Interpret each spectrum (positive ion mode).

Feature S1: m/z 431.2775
very strong [> 50 %] at m/z 431.2765 [C24H40NaO5+ precursor].
medium [5–20 %] at m/z 355.2639 [C24H35O2+ (H5NaO3 lost)], 193.0819, 135.1150.
Best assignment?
Composition C24H40NaO5+; not identified further. Elutes at 298 s.

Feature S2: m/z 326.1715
very strong [> 50 %] at m/z 280.1660 [C14H22N3O3+ (CH2O2 lost)].
strong [20–50 %] at m/z 326.1718 [C15H24N3O5+ precursor].
medium [5–20 %] at m/z 281.1652, 262.1548 [C14H20N3O2+ (CH2O2 + H2O lost)], 110.0720 [C5H8N3+], 99.0813 [C6H11O+].
weak [≤ 5 %] at m/z 282.1756, 263.1615, 258.8888, 153.0689, 95.0610 [C5H7N2+].
Best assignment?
Likely formula C15H23N3O5 ([M+H]+, ion C15H24N3O5+). Elutes at 128 s.
Structure candidates for C15H23N3O5 [M+H]+, most likely first: O=C(O)CCCCCCCC(=O)NC(Cc1cnc[nH]1)C(=O)O (in silico) (0.20); none of these (0.80)

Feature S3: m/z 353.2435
very strong [> 50 %] at m/z 353.2431 [C19H33N2O4+ precursor], 335.2328 [C19H31N2O3+ (H2O lost)].
strong [20–50 %] at m/z 336.2371, 317.2239 [C19H29N2O2+ (2 H2O lost)].
medium [5–20 %] at m/z 318.2262, 289.2267, 177.1382.
weak [≤ 5 %] at m/z 337.2361, 290.2334.
What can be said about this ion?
Likely formula C19H32N2O4 ([M+H]+, ion C19H33N2O4+). Class: Fatty Acyls. Elutes at 232 s.

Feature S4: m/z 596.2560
very strong [> 50 %] at m/z 462.2661.
strong [20–50 %] at m/z 463.2687, 337.2530 [C24H33O+].
medium [5–20 %] at m/z 464.2661 [C25H38NO7+], 338.2561, 320.2475, 319.2421 [C24H31+], 227.1789, 227.1434 [C16H19O+], 213.1631, 209.1334 [C16H17+], 208.0654 [C7H14NO4S+], 199.1490 [C15H19+], 126.0212.
weak [≤ 5 %] at m/z 480.2787, 241.1970 [C18H25+].
What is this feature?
Composition C26H46NO10S2+; not identified further. Elutes at 236 s.

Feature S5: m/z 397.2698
very strong [> 50 %] at m/z 397.2696 [C21H37N2O5+ precursor], 379.2607 [C21H35N2O4+ (H2O lost)].
strong [20–50 %] at m/z 380.2604, 361.2507 [C21H33N2O3+ (2 H2O lost)].
medium [5–20 %] at m/z 362.2515, 343.2398 [C21H31N2O2+ (3 H2O lost)], 255.1134, 227.1211, 223.1416, 177.1379, 91.0547 [C7H7+].
weak [≤ 5 %] at m/z 241.0945.
Which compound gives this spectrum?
Composition C21H37N2O5+; not identified further. Elutes at 227 s.

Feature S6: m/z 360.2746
very strong [> 50 %] at m/z 155.1069 [C9H15O2+].
strong [20–50 %] at m/z 187.1322, 173.1182 [C9H17O3+], 160.1337 [C8H18NO2+], 109.1021 [C8H13+].
medium [5–20 %] at m/z 360.2764 [C19H38NO5+ precursor], 246.1718 [C12H24NO4+], 228.1591, 226.1808 [C13H24NO2+], 196.1323, 185.1179 [C10H17O3+], 178.1188, 153.0910 [C9H13O2+], 142.1220, 137.0938, 135.0794, 131.0844, 125.0969 [C8H13O+], 81.0702 [C6H9+].
weak [≤ 5 %] at m/z 225.1483, 203.1287 [C10H19O4+], 83.0866 [C6H11+].
Which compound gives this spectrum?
Composition C19H38NO5+; not identified further. Elutes at 278 s.

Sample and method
Source: Mus musculus
Acquired on: maXis
Preparation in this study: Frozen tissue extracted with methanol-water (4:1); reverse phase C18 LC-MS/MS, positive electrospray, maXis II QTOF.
This injection: extract: methanol-water (4:1); material: colon; method: C18 reverse phase, ESI positive, maXis II; sex: female; medium: normal chow; latitude and longitude as deposited: 32.88 N, 117.23 W; treatment: gavage of labeled Phe-CA
Title: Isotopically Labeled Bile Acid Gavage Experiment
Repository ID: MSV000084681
